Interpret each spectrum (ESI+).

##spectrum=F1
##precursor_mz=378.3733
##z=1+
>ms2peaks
378.3728=100 "C25H48NO+ precursor"
196.2059=72 "C13H26N+"
100.1119=31 "C6H14N+"
210.2215=12 "C14H28N+"
278.2841=4 "C19H36N+"
83.0853=3
95.0853=3
-> Composition C25H48NO+; not identified further. Retention 543 s.

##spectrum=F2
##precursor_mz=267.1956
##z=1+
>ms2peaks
267.1953=100 "C16H27O3+ precursor"
151.1117=57 "C10H15O+"
249.1847=31 "C16H25O2+ loss of H2O"
95.0854=27 "C7H11+"
71.0854=27 "C5H11+"
81.0697=26 "C6H9+"
93.0698=23 "C7H9+"
67.0541=23 "C5H7+"
55.0542=22 "C4H7+"
137.0960=21 "C9H13O+"
109.1010=21 "C8H13+"
99.0802=20 "C6H11O+"
119.0853=19 "C9H11+"
83.0853=18 "C6H11+"
133.1011=16 "C10H13+"
69.0697=15 "C5H9+"
95.0489=15 "C6H7O+"
71.0490=15 "C4H7O+"
81.0333=14 "C5H5O+"
107.0854=14 "C8H11+"
105.0697=14 "C8H9+"
121.1011=13 "C9H13+"
91.0541=13 "C7H7+"
147.1167=13 "C11H15+"
79.0540=11 "C6H7+"
123.0803=10 "C8H11O+"
97.0646=9 "C6H9O+"
249.1482=9
165.1274=9 "C11H17O+"
57.0699=9 "C4H9+"
125.0597=9 "C7H9O2+"
111.0804=9 "C7H11O+"
85.0646=8 "C5H9O+"
203.1792=8 "C15H23+ loss of CH2O2 + H2O"
239.2002=8 "C15H27O2+ loss of CO"
135.1167=8 "C10H15+"
-> Composition C16H27O3+; not identified further. Retention 535 s.

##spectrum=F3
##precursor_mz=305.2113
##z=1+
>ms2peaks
305.2106=100 "C19H29O3+ precursor"
273.1845=65 "C18H25O2+ loss of CH4O"
191.1428=48 "C13H19O+"
287.2559=44
119.0854=31 "C9H11+"
145.1010=28 "C11H13+"
147.0803=25 "C10H11O+"
247.1325=23 "C15H19O3+ loss of C4H10"
135.0803=23 "C9H11O+"
81.0697=21 "C6H9+"
149.0959=21 "C10H13O+"
109.0646=21 "C7H9O+"
219.1377=20 "C14H19O2+ loss of C5H10O"
287.1637=20
161.0959=19 "C11H13O+"
107.0854=18 "C8H11+"
131.0854=18 "C10H11+"
133.1011=18 "C10H13+"
93.0697=17 "C7H9+"
121.1010=16 "C9H13+"
121.0646=16 "C8H9O+"
95.0853=15 "C7H11+"
105.0697=14 "C8H9+"
117.0697=13 "C9H9+"
159.1167=12 "C12H15+"
67.0541=12 "C5H7+"
157.1010=12 "C12H13+"
143.0853=12 "C11H11+"
217.1585=12 "C15H21O+ loss of C4H8O2"
91.0541=12 "C7H7+"
163.1116=12 "C11H15O+"
109.1009=11 "C8H13+"
125.0959=11 "C8H13O+"
79.0540=10 "C6H7+"
69.0697=9 "C5H9+"
135.1166=9 "C10H15+"
-> Composition C19H29O3+; not identified further. Retention 543 s.

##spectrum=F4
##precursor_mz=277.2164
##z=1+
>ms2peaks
277.2158=100 "C18H29O2+ precursor"
93.0695=42 "C7H9+"
81.0695=32 "C6H9+"
107.0852=28 "C8H11+"
95.0852=26 "C7H11+"
135.1165=24 "C10H15+"
121.1008=24 "C9H13+"
67.0539=21 "C5H7+"
79.0538=20 "C6H7+"
133.1008=17 "C10H13+"
119.0852=15 "C9H11+"
69.0696=14 "C5H9+"
149.1322=14 "C11H17+"
109.1008=14 "C8H13+"
105.0695=13 "C8H9+"
57.0697=12 "C4H9+"
147.1164=11 "C11H15+"
177.1270=10 "C12H17O+"
259.2053=10 "C18H27O+ loss of H2O"
151.1114=10 "C10H15O+"
91.0539=10 "C7H7+"
95.0487=9 "C6H7O+"
85.0644=9 "C5H9O+"
137.0958=9 "C9H13O+"
159.1164=9 "C12H15+"
123.0801=9 "C8H11O+"
163.1114=8 "C11H15O+"
109.0645=8 "C7H9O+"
71.0852=8 "C5H11+"
135.0802=8 "C9H11O+"
83.0851=8 "C6H11+"
145.1008=7 "C11H13+"
161.1320=7 "C12H17+"
131.0852=7 "C10H11+"
165.1271=7 "C11H17O+"
171.1165=7
-> Composition C18H29O2+; not identified further. Retention 532 s.

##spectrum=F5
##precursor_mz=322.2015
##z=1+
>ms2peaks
304.1905=100 "C18H26NO3+ loss of H2O"
322.2011=89 "C18H28NO4+ precursor"
276.1956=24 "C17H26NO2+ loss of CH2O2"
286.1800=24 "C18H24NO2+ loss of 2 H2O"
258.1850=12 "C17H24NO+ loss of CH2O2 + H2O"
260.2007=6 "C17H26NO+ loss of CH2O3"
164.1068=5 "C10H14NO+"
210.1122=3
-> Likely formula C18H27NO4 ([M+H]+, ion C18H28NO4+). Retention 535 s.

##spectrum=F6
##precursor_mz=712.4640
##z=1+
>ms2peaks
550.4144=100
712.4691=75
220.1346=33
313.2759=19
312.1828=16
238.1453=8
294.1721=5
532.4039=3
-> No confident match or formula. Retention 536 s.

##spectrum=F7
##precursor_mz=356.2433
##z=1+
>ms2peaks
356.2430=100 "C19H34NO5+ precursor"
324.2165=43 "C18H30NO4+ loss of CH4O"
109.1009=34 "C8H13+"
95.0852=30 "C7H11+"
289.1796=28 "C18H25O3+ loss of CH9NO2"
81.0696=28 "C6H9+"
170.1172=26 "C9H16NO2+"
137.0958=24 "C9H13O+"
154.1222=23 "C9H16NO+"
303.1949=20 "C19H27O3+ loss of 2 H2O + NH3"
107.0853=19 "C8H11+"
271.1690=18 "C18H23O2+ loss of CH11NO3"
309.9003=18
261.1845=16 "C17H25O2+ loss of C2H9NO3"
243.1740=16 "C17H23O+"
133.1010=16 "C10H13+"
97.1008=16 "C7H13+"
112.1117=16
125.0958=15 "C8H13O+"
321.2060=15 "C19H29O4+ loss of H2O + NH3"
172.1327=15 "C9H18NO2+"
279.2312=15 "C18H31O2+ loss of CH3NO3"
282.2059=14 "C16H28NO3+ loss of C3H6O2"
169.1222=14 "C10H17O2+"
119.0852=14 "C9H11+"
93.0697=13 "C7H9+"
153.0909=13 "C9H13O2+"
149.0958=12 "C10H13O+"
123.0800=12 "C8H11O+"
151.1116=12 "C10H15O+"
109.0645=11 "C7H9O+"
275.1998=11 "C18H27O2+ loss of CH7NO3"
83.0852=10 "C6H11+"
186.1487=10 "C10H20NO2+"
196.1331=10 "C11H18NO2+"
113.0595=10 "C6H9O2+"
-> Composition C19H34NO5+; not identified further. Retention 546 s.

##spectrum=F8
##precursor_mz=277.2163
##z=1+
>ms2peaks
277.2158=100 "C18H29O2+ precursor"
93.0695=50 "C7H9+"
107.0852=35 "C8H11+"
81.0695=33 "C6H9+"
95.0851=33 "C7H11+"
121.1008=27 "C9H13+"
123.0801=25 "C8H11O+"
67.0539=25 "C5H7+"
79.0539=24 "C6H7+"
135.1165=23 "C10H15+"
151.0750=20 "C9H11O2+"
133.1008=20 "C10H13+"
105.0695=20 "C8H9+"
149.1322=17 "C11H17+"
119.0851=17 "C9H11+"
109.1009=16 "C8H13+"
147.1164=15 "C11H15+"
69.0696=14 "C5H9+"
91.0539=13 "C7H7+"
95.0488=13 "C6H7O+"
141.0906=13 "C8H13O2+"
145.1008=12 "C11H13+"
151.1114=11 "C10H15O+"
161.1321=10 "C12H17+"
83.0852=10 "C6H11+"
163.1115=9 "C11H15O+"
259.2049=9 "C18H27O+ loss of H2O"
135.0801=9 "C9H11O+"
149.0957=9 "C10H13O+"
57.0697=8 "C4H9+"
109.0645=8 "C7H9O+"
159.1164=8 "C12H15+"
165.1271=8 "C11H17O+"
71.0852=8 "C5H11+"
111.0801=8 "C7H11O+"
131.0853=8 "C10H11+"
-> Composition C18H29O2+; not identified further. Retention 539 s.

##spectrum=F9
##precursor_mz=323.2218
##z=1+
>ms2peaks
81.0696=100 "C6H9+"
109.0646=98 "C7H9O+"
323.2213=47 "C19H31O4+ precursor"
305.2109=45 "C19H29O3+ loss of H2O"
273.1848=39 "C18H25O2+ loss of CH6O2"
291.1953=33 "C18H27O3+ loss of CH4O"
217.1585=23 "C15H21O+"
149.0959=19 "C10H13O+"
131.0853=18 "C10H11+"
93.0696=17 "C7H9+"
121.1009=17 "C9H13+"
79.0540=17 "C6H7+"
145.1010=16 "C11H13+"
123.0802=15 "C8H11O+"
107.0853=14 "C8H11+"
95.0852=14 "C7H11+"
133.1010=11 "C10H13+"
67.0540=11 "C5H7+"
137.0959=11 "C9H13O+"
161.0959=11 "C11H13O+"
119.0852=11 "C9H11+"
109.1010=10 "C8H13+"
105.0697=10 "C8H9+"
91.0540=9 "C7H7+"
135.0802=9 "C9H11O+"
69.0696=8 "C5H9+"
125.0959=8 "C8H13O+"
157.1010=8 "C12H13+"
143.0854=8 "C11H11+"
99.0801=8 "C6H11O+"
159.1166=8 "C12H15+"
147.0802=8 "C10H11O+"
83.0488=7 "C5H7O+"
95.0488=7 "C6H7O+"
249.1847=7 "C16H25O2+ loss of C3H6O2"
83.0852=7 "C6H11+"
-> Composition C19H31O4+; not identified further. Retention 540 s.

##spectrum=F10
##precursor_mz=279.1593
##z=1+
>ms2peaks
177.1272=100 "C12H17O+"
81.0696=44 "C6H9+"
95.0852=43 "C7H11+"
279.1589=43 "C16H23O4+ precursor"
67.0540=28 "C5H7+"
109.1010=25 "C8H13+"
117.0544=24 "C5H9O3+"
121.1009=21 "C9H13+"
69.0696=19 "C5H9+"
135.1166=18 "C10H15+"
107.0852=17 "C8H11+"
93.0697=17 "C7H9+"
99.0801=17 "C6H11O+"
119.0852=16 "C9H11+"
159.1168=15 "C12H15+"
71.0853=15 "C5H11+"
95.0488=13 "C6H7O+"
57.0333=13 "C3H5O+"
163.1117=12 "C11H15O+"
261.1485=11 "C16H21O3+ loss of H2O"
123.1165=11 "C9H15+"
79.0540=11 "C6H7+"
57.0697=11 "C4H9+"
219.0567=11
123.0801=10 "C8H11O+"
179.1064=10 "C11H15O2+"
149.0959=10 "C10H13O+"
131.0853=10 "C10H11+"
135.0803=10 "C9H11O+"
133.1010=9 "C10H13+"
125.0595=9 "C7H9O2+"
137.0959=9 "C9H13O+"
97.0644=9 "C6H9O+"
109.0646=9 "C7H9O+"
247.1690=9
255.8811=9
-> Composition C16H23O4+; not identified further. Retention 537 s.

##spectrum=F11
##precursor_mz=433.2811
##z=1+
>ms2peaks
137.0456=100 "C5H5N4O+"
433.2812=40 "C23H37N4O4+ precursor"
109.1010=7 "C8H13+"
141.1273=6 "C9H17O+"
121.1010=5 "C9H13+"
81.0696=4 "C6H9+"
71.0853=4
415.2709=3
107.0854=3
119.0853=3
415.2480=3
-> Ion formula probably C23H37N4O4+. Retention 530 s.

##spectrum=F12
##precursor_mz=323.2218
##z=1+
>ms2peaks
273.1846=100 "C18H25O2+ loss of CH6O2"
291.1952=67 "C18H27O3+ loss of CH4O"
110.0598=53
119.0852=27 "C9H11+"
245.1898=24 "C17H25O+ loss of C2H6O3"
81.0696=23 "C6H9+"
263.2003=20 "C17H27O2+ loss of C2H4O2"
306.2788=20
161.0958=20 "C11H13O+"
109.0646=18 "C7H9O+"
133.1009=17 "C10H13+"
323.2211=16 "C19H31O4+ precursor"
95.0852=16 "C7H11+"
123.0801=16 "C8H11O+"
121.1009=15 "C9H13+"
109.1009=14 "C8H13+"
107.0853=14 "C8H11+"
93.0696=14 "C7H9+"
149.0958=13 "C10H13O+"
105.0696=13 "C8H9+"
137.0958=13 "C9H13O+"
145.1009=12 "C11H13+"
305.2108=11 "C19H29O3+ loss of H2O"
69.0696=11 "C5H9+"
83.0852=9 "C6H11+"
175.1115=9 "C12H15O+"
131.0853=9 "C10H11+"
305.2948=9
67.0540=9 "C5H7+"
255.1742=8 "C18H23O+ loss of CH8O3"
165.0907=7 "C10H13O2+"
147.0802=7 "C10H11O+"
121.0645=7 "C8H9O+"
159.1166=7 "C12H15+"
135.0802=7 "C9H11O+"
125.0958=7 "C8H13O+"
-> Composition C19H31O4+; not identified further. Retention 529 s.

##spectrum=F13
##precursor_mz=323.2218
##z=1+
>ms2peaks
273.1847=100 "C18H25O2+ loss of CH6O2"
305.2109=99 "C19H29O3+ loss of H2O"
291.1952=79 "C18H27O3+ loss of CH4O"
81.0696=59 "C6H9+"
109.0646=54 "C7H9O+"
323.2211=43 "C19H31O4+ precursor"
145.1009=36 "C11H13+"
119.0853=32 "C9H11+"
147.0802=29 "C10H11O+"
107.0853=25 "C8H11+"
125.0959=24 "C8H13O+"
121.1009=24 "C9H13+"
131.0854=22 "C10H11+"
93.0696=21 "C7H9+"
97.1009=21 "C7H13+"
149.0959=20 "C10H13O+"
95.0852=20 "C7H11+"
135.0802=19 "C9H11O+"
79.0539=18 "C6H7+"
161.0960=17 "C11H13O+"
217.1585=16 "C15H21O+"
133.1010=16 "C10H13+"
109.1009=16 "C8H13+"
105.0696=15 "C8H9+"
67.0540=14 "C5H7+"
83.0852=14 "C6H11+"
157.1010=13 "C12H13+"
143.0852=12 "C11H11+"
69.0696=12 "C5H9+"
203.1275=11 "C10H19O4+"
117.0696=11 "C9H9+"
175.1115=11 "C12H15O+"
159.1166=11 "C12H15+"
137.0959=10 "C9H13O+"
95.0489=10 "C6H7O+"
255.1743=10 "C18H23O+ loss of CH8O3"
-> Composition C19H31O4+; not identified further. Retention 546 s.

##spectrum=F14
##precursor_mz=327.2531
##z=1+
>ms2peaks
95.0851=100 "C7H11+"
327.2524=100 "C19H35O4+ precursor"
81.0695=79 "C6H9+"
109.1008=59 "C8H13+"
69.0695=46 "C5H9+"
83.0851=41 "C6H11+"
67.0539=35 "C5H7+"
117.0542=30 "C5H9O3+"
97.1008=28 "C7H13+"
123.1164=26 "C9H15+"
217.1947=26 "C16H25+"
271.2262=23 "C16H31O3+ loss of C3H4O"
135.1165=21 "C10H15+"
121.1008=20 "C9H13+"
133.1008=18 "C10H13+"
95.0487=18 "C6H7O+"
235.2051=17 "C16H27O+ loss of C3H8O3"
93.0695=17 "C7H9+"
107.0852=15 "C8H11+"
137.1321=15 "C10H17+"
207.2104=14 "C15H27+"
119.0851=13 "C9H11+"
147.1164=12 "C11H15+"
137.0957=12 "C9H13O+"
71.0851=12 "C5H11+"
109.0646=12 "C7H9O+"
111.1165=12 "C8H15+"
71.0488=12 "C4H7O+"
291.1948=11
79.0539=10 "C6H7+"
85.1008=9 "C6H13+"
127.1114=9 "C8H15O+"
151.1478=9 "C11H19+"
161.1321=9 "C12H17+"
125.0957=9 "C8H13O+"
296.2944=8
-> Composition C19H35O4+; not identified further. Retention 538 s.

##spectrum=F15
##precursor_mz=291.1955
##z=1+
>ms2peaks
291.1952=100 "C18H27O3+ precursor"
273.1847=49 "C18H25O2+ loss of H2O"
147.0802=20 "C10H11O+"
119.0853=19 "C9H11+"
145.1010=17 "C11H13+"
149.0959=14 "C10H13O+"
131.0853=13 "C10H11+"
93.0696=12 "C7H9+"
81.0696=12 "C6H9+"
107.0853=12 "C8H11+"
161.0959=11 "C11H13O+"
135.0802=10 "C9H11O+"
105.0696=9 "C8H9+"
95.0853=9 "C7H11+"
67.0540=8 "C5H7+"
79.0539=8 "C6H7+"
117.0696=8 "C9H9+"
217.1585=8
91.0540=8 "C7H7+"
121.1009=8 "C9H13+"
133.1010=7 "C10H13+"
159.1166=7 "C12H15+"
157.1010=7 "C12H13+"
109.0646=7 "C7H9O+"
255.1742=7 "C18H23O+ loss of 2 H2O"
175.1115=7
143.0853=6 "C11H11+"
109.1009=6 "C8H13+"
147.1166=6 "C11H15+"
83.0852=6 "C6H11+"
163.1115=6 "C11H15O+"
171.1166=5 "C13H15+"
57.0334=5
245.1899=5 "C17H25O+ loss of CH2O2"
121.0645=5 "C8H9O+"
123.0801=5 "C8H11O+"
-> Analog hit: FA 18:2;O3 | [M+H-2H2O]+ | delta -2.0157 | -H2. That gives C18H27O3+. The formula is firmer than the structure. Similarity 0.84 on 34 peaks. May be an in-source fragment of F9. Retention 542 s.

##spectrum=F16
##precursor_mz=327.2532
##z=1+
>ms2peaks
327.2525=100 "C19H35O4+ precursor"
95.0851=83 "C7H11+"
81.0695=75 "C6H9+"
109.1008=48 "C8H13+"
67.0539=32 "C5H7+"
69.0696=32 "C5H9+"
83.0851=26 "C6H11+"
123.1164=23 "C9H15+"
97.1008=19 "C7H13+"
217.1947=19 "C16H25+"
85.1008=16 "C6H13+"
109.0644=15 "C7H9O+"
121.1008=14 "C9H13+"
235.2052=14 "C16H27O+ loss of C3H8O3"
93.0695=13 "C7H9+"
71.0852=13 "C5H11+"
133.1008=13 "C10H13+"
243.1951=12 "C14H27O3+ loss of C5H8O"
107.0852=12 "C8H11+"
137.1321=12 "C10H17+"
135.1165=11 "C10H15+"
113.0957=11 "C7H13O+"
119.0852=10 "C9H11+"
137.0957=10 "C9H13O+"
309.2420=10 "C19H33O3+ loss of H2O"
95.0487=10 "C6H7O+"
147.1164=10 "C11H15+"
161.1321=9 "C12H17+"
119.0335=9 "C4H7O4+"
111.1165=8 "C8H15+"
207.2103=8 "C15H27+"
169.1584=8 "C11H21O+"
79.0539=8 "C6H7+"
273.1845=7
91.0539=7 "C7H7+"
151.1478=7 "C11H19+"
-> Composition C19H35O4+; not identified further. Retention 544 s.

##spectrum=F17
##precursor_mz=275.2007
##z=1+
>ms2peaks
275.2001=100 "C18H27O2+ precursor"
105.0695=24 "C8H9+"
133.1008=22 "C10H13+"
119.0851=21 "C9H11+"
147.1164=20 "C11H15+"
81.0695=15 "C6H9+"
91.0539=15 "C7H7+"
145.1008=15 "C11H13+"
159.1165=14 "C12H15+"
95.0852=13 "C7H11+"
93.0695=12 "C7H9+"
107.0852=12 "C8H11+"
121.1008=11 "C9H13+"
257.1895=10 "C18H25O+ loss of H2O"
131.0852=10 "C10H11+"
79.0538=10 "C6H7+"
109.1008=9 "C8H13+"
67.0539=9 "C5H7+"
135.0801=9 "C9H11O+"
163.1113=8 "C11H15O+"
173.1321=8 "C13H17+"
149.0957=8 "C10H13O+"
201.1270=7 "C14H17O+ loss of C4H10O"
161.1322=7 "C12H17+"
173.0956=7 "C12H13O+"
123.0800=6 "C8H11O+"
121.0644=6 "C8H9O+"
117.0694=6 "C9H9+"
161.0957=6 "C11H13O+"
69.0696=6 "C5H9+"
215.1427=6 "C15H19O+ loss of C3H8O"
109.0645=6 "C7H9O+"
239.1789=6 "C18H23+ loss of 2 H2O"
157.1010=5 "C12H13+"
159.0800=5 "C11H11O+"
197.1323=5 "C15H17+ loss of C3H10O2"
-> Composition C18H27O2+; not identified further. Retention 533 s.

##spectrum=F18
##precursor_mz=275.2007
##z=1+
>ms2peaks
275.2005=100 "C18H27O2+ precursor"
133.1010=24 "C10H13+"
119.0853=23 "C9H11+"
105.0696=21 "C8H9+"
147.1166=18 "C11H15+"
95.0852=15 "C7H11+"
91.0540=13 "C7H7+"
93.0696=13 "C7H9+"
257.1899=12 "C18H25O+ loss of H2O"
145.1010=12 "C11H13+"
81.0695=12 "C6H9+"
131.0853=11 "C10H11+"
159.1167=11 "C12H15+"
107.0853=10 "C8H11+"
149.0959=10 "C10H13O+"
67.0540=10 "C5H7+"
79.0539=9 "C6H7+"
121.1009=8 "C9H13+"
69.0696=7 "C5H9+"
109.1009=7 "C8H13+"
161.1323=7 "C12H17+"
135.0802=6 "C9H11O+"
173.1321=6 "C13H17+"
123.0801=6 "C8H11O+"
157.1010=5 "C12H13+"
161.0960=5 "C11H13O+"
117.0696=5 "C9H9+"
163.1115=5 "C11H15O+"
189.1272=4 "C13H17O+ loss of C5H10O"
177.1272=4 "C12H17O+ loss of C6H10O"
173.0959=4 "C12H13O+"
135.1166=4 "C10H15+"
109.0645=4 "C7H9O+"
185.1322=4 "C14H17+ loss of C4H10O2"
171.1166=4 "C13H15+"
121.0646=4 "C8H9O+"
-> Composition C18H27O2+; not identified further. Retention 548 s.

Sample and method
Instrument: Orbitrap Fusion Lumos
Preparation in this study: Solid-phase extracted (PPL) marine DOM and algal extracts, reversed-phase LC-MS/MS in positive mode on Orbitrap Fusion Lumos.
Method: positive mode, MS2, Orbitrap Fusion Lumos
Material: algal extract
Dataset: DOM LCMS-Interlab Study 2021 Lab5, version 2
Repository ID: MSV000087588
